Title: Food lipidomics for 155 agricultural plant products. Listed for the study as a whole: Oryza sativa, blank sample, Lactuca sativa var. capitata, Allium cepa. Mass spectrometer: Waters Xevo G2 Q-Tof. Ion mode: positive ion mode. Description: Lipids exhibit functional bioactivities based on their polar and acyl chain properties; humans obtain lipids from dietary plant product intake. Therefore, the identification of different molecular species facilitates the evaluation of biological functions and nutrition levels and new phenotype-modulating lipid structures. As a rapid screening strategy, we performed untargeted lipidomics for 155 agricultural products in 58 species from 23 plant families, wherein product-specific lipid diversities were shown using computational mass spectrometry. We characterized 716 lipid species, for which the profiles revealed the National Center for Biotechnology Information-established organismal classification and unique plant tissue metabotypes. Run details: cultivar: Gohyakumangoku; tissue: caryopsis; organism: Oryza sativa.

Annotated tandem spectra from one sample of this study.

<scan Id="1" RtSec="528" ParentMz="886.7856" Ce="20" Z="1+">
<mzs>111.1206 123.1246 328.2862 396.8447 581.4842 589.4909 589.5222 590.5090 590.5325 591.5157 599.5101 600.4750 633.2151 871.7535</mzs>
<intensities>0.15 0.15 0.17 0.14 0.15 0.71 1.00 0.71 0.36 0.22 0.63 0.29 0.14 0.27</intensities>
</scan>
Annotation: Composition C56H104NO6+; not identified further. Likely class: Glycerolipids.
Peak formulas, by exact mass: 590.5325 C34H72NO6+; 589.5222 C38H69O4+; 328.2862 C19H38NO3+

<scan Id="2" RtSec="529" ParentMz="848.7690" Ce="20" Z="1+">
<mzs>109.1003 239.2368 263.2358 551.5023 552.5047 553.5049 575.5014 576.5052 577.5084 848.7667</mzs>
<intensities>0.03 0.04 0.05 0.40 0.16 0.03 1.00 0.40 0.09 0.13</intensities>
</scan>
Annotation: [M+NH4]+ of TG 50:2, C53H98O6 (rule-based lipid annotation).
Peak formulas, by exact mass: 848.7667 C53H102NO6+ precursor; 575.5014 C37H67O4+; 551.5023 C35H67O4+; 263.2358 C18H31O+; 239.2368 C16H31O+

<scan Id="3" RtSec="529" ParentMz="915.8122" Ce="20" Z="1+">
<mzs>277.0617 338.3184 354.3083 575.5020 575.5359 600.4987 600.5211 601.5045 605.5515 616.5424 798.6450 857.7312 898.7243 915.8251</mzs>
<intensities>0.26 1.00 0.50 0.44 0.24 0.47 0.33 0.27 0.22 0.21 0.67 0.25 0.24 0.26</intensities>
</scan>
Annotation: Composition C57H107N2O6+; not identified further. Another ion of the same compound would help confirm this.
Peak formulas, by exact mass: 857.7312 C53H97N2O6+ (C4H10 lost); 600.5211 C35H70NO6+; 600.4987 C38H66NO4+

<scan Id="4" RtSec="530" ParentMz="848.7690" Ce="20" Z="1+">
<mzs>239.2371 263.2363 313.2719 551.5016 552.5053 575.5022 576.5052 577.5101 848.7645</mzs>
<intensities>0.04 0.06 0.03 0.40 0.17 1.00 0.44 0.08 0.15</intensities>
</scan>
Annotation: Lipid: TG 50:2 (C53H98O6, [M+NH4]+). Only the total of carbons and double bonds is known.
Peak formulas, by exact mass: 848.7645 C53H102NO6+ precursor; 575.5022 C37H67O4+; 551.5016 C35H67O4+; 263.2363 C18H31O+; 239.2371 C16H31O+

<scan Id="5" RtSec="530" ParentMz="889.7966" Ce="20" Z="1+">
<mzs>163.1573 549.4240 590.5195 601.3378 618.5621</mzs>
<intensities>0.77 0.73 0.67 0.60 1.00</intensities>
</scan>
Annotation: Composition C55H105N2O6+; not identified further. Another ion of the same compound would help confirm this.
Peak formulas, by exact mass: 618.5621 C36H76NO6+; 549.4240 C32H57N2O5+

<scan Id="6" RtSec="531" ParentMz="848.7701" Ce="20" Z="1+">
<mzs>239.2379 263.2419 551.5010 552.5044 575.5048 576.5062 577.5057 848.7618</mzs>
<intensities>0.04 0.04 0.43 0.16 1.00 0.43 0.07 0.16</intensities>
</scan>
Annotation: [M+NH4]+ of TG 50:2, C53H98O6 (rule-based lipid annotation).
Peak formulas, by exact mass: 848.7618 C53H102NO6+ precursor; 575.5048 C37H67O4+; 551.5010 C35H67O4+; 239.2379 C16H31O+

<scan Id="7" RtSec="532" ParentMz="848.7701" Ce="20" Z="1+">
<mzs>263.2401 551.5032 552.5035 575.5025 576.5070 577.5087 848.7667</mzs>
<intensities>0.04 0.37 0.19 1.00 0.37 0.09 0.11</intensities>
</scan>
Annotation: Level 3: TG 50:2 | C53H98O6 | [M+NH4]+.
Peak formulas, by exact mass: 848.7667 C53H102NO6+ precursor; 575.5025 C37H67O4+; 552.5035 C34H66NO4+; 551.5032 C35H67O4+

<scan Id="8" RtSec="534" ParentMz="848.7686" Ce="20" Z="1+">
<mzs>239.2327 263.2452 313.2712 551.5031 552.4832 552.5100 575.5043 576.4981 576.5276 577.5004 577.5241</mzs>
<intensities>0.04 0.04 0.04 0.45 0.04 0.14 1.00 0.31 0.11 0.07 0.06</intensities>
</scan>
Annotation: Composition C53H102NO6+; not identified further.
Peak formulas, by exact mass: 577.5241 C37H69O4+; 576.4981 C36H66NO4+; 575.5043 C37H67O4+; 551.5031 C35H67O4+

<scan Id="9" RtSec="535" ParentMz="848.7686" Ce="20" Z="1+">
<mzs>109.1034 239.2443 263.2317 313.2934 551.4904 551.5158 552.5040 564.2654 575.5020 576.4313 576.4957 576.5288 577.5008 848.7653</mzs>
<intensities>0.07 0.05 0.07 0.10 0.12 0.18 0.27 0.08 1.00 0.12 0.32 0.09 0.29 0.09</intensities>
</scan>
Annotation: Composition C53H102NO6+; not identified further. Likely class: Glycerolipids.
Peak formulas, by exact mass: 848.7653 C53H102NO6+ precursor; 576.4957 C36H66NO4+; 575.5020 C37H67O4+

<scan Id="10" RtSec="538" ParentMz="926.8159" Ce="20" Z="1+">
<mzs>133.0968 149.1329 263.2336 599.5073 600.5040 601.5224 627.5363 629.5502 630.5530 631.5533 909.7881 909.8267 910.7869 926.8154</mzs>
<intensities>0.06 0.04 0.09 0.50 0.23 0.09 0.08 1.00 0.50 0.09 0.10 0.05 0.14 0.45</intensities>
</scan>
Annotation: triacylglycerol; TG 56:5; C59H104O6; [M+NH4]+.
Peak formulas, by exact mass: 926.8154 C59H108NO6+ precursor; 910.7869 C58H104NO6+ (CH4 lost); 909.7881 C59H105O6+ (NH3 lost); 629.5502 C41H73O4+; 627.5363 C41H71O4+; 601.5224 C39H69O4+; 599.5073 C39H67O4+; 149.1329 C11H17+

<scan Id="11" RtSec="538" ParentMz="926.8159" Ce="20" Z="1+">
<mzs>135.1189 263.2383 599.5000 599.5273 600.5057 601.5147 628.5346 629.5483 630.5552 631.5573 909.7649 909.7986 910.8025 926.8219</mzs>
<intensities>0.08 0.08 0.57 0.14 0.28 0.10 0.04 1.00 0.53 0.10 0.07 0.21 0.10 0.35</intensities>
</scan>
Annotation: triacylglycerol; TG 56:5; C59H104O6; [M+NH4]+. Only the total of carbons and double bonds is known.
Peak formulas, by exact mass: 926.8219 C59H108NO6+ precursor; 629.5483 C41H73O4+; 628.5346 C40H70NO4+; 601.5147 C39H69O4+; 599.5000 C39H67O4+; 263.2383 C18H31O+

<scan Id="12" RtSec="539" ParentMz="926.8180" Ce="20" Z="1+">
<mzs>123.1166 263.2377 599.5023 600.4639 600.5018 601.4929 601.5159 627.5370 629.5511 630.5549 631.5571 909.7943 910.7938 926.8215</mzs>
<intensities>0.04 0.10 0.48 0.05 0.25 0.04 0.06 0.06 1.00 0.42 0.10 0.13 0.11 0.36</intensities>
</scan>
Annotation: Composition C59H108NO6+; not identified further. Likely class: Glycerolipids.
Peak formulas, by exact mass: 926.8215 C59H108NO6+ precursor; 910.7938 C58H104NO6+ (CH4 lost); 909.7943 C59H105O6+ (NH3 lost); 629.5511 C41H73O4+; 627.5370 C41H71O4+; 601.5159 C39H69O4+; 600.5018 C38H66NO4+; 600.4639 C37H62NO5+; 599.5023 C39H67O4+; 263.2377 C18H31O+; 123.1166 C9H15+

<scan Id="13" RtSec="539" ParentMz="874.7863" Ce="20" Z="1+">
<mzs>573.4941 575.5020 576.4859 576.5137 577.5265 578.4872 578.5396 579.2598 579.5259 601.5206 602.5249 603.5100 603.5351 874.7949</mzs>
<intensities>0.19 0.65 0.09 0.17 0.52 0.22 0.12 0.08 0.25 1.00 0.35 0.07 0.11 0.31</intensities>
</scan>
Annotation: Composition C55H104NO6+; not identified further. Likely class: Glycerolipids.
Peak formulas, by exact mass: 874.7949 C55H104NO6+ precursor; 603.5351 C39H71O4+; 601.5206 C39H69O4+; 575.5020 C37H67O4+

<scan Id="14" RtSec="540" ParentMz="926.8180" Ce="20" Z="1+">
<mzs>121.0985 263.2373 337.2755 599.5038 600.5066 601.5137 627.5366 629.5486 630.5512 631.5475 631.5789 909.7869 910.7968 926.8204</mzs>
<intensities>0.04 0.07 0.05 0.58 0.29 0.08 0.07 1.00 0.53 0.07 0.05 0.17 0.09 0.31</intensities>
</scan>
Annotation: Level 3: TG 56:5 | C59H104O6 | [M+NH4]+.
Peak formulas, by exact mass: 926.8204 C59H108NO6+ precursor; 909.7869 C59H105O6+ (NH3 lost); 629.5486 C41H73O4+; 627.5366 C41H71O4+; 599.5038 C39H67O4+; 337.2755 C21H37O3+; 263.2373 C18H31O+

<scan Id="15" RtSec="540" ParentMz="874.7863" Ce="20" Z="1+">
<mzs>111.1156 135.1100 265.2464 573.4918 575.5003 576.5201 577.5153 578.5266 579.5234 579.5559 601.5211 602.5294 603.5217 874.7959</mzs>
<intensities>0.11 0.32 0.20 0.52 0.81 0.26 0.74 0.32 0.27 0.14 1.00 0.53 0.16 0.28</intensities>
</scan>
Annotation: Composition C55H104NO6+; not identified further. Likely class: Glycerolipids.
Peak formulas, by exact mass: 874.7959 C55H104NO6+ precursor; 601.5211 C39H69O4+; 577.5153 C37H69O4+; 576.5201 C33H70NO6+; 575.5003 C37H67O4+; 573.4918 C37H65O4+; 111.1156 C8H15+

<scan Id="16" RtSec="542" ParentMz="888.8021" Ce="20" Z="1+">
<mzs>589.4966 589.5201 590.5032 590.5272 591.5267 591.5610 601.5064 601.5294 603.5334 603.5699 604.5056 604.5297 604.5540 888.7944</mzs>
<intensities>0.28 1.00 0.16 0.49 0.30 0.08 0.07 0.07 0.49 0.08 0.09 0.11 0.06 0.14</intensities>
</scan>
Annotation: Composition C56H106NO6+; not identified further. Likely class: Glycerolipids.
Peak formulas, by exact mass: 888.7944 C56H106NO6+ precursor; 604.5540 C35H74NO6+; 604.5297 C38H70NO4+; 603.5699 C40H75O3+; 603.5334 C39H71O4+; 589.5201 C38H69O4+

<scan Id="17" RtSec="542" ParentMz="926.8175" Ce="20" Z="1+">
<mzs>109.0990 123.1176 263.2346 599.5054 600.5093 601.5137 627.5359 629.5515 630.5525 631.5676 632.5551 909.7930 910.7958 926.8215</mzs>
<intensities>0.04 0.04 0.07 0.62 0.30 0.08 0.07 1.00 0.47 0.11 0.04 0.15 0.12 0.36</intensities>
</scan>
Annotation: Level 3: TG 56:5 | C59H104O6 | [M+NH4]+.
Peak formulas, by exact mass: 926.8215 C59H108NO6+ precursor; 909.7930 C59H105O6+ (NH3 lost); 631.5676 C41H75O4+; 629.5515 C41H73O4+; 627.5359 C41H71O4+; 599.5054 C39H67O4+; 123.1176 C9H15+

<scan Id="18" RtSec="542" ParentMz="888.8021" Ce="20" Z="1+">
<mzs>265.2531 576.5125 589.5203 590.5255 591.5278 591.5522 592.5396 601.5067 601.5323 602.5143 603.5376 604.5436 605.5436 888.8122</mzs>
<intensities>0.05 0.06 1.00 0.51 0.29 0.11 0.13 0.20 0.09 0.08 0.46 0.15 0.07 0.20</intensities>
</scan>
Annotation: Lipid: TG 53:3 (C56H102O6, [M+NH4]+).
Peak formulas, by exact mass: 888.8122 C56H106NO6+ precursor; 603.5376 C39H71O4+; 602.5143 C38H68NO4+; 589.5203 C38H69O4+; 265.2531 C18H33O+

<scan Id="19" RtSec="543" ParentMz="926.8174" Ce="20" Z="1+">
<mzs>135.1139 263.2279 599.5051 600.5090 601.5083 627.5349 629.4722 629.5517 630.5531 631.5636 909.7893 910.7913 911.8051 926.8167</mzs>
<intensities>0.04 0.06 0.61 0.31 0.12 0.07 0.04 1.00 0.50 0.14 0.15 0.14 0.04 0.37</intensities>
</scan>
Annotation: Lipid: TG 56:5 (C59H104O6, [M+NH4]+).
Peak formulas, by exact mass: 926.8167 C59H108NO6+ precursor; 910.7913 C58H104NO6+ (CH4 lost); 909.7893 C59H105O6+ (NH3 lost); 631.5636 C41H75O4+; 629.5517 C41H73O4+; 627.5349 C41H71O4+; 599.5051 C39H67O4+

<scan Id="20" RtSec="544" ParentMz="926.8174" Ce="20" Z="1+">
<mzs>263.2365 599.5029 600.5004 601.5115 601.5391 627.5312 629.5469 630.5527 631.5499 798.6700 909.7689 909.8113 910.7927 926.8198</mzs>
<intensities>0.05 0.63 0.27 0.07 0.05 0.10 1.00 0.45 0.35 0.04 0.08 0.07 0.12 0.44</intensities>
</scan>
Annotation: Composition C59H108NO6+; not identified further. Likely class: Glycerolipids.
Peak formulas, by exact mass: 926.8198 C59H108NO6+ precursor; 910.7927 C58H104NO6+ (CH4 lost); 629.5469 C41H73O4+; 627.5312 C41H71O4+; 601.5391 C36H73O6+; 600.5004 C38H66NO4+; 599.5029 C39H67O4+; 263.2365 C18H31O+
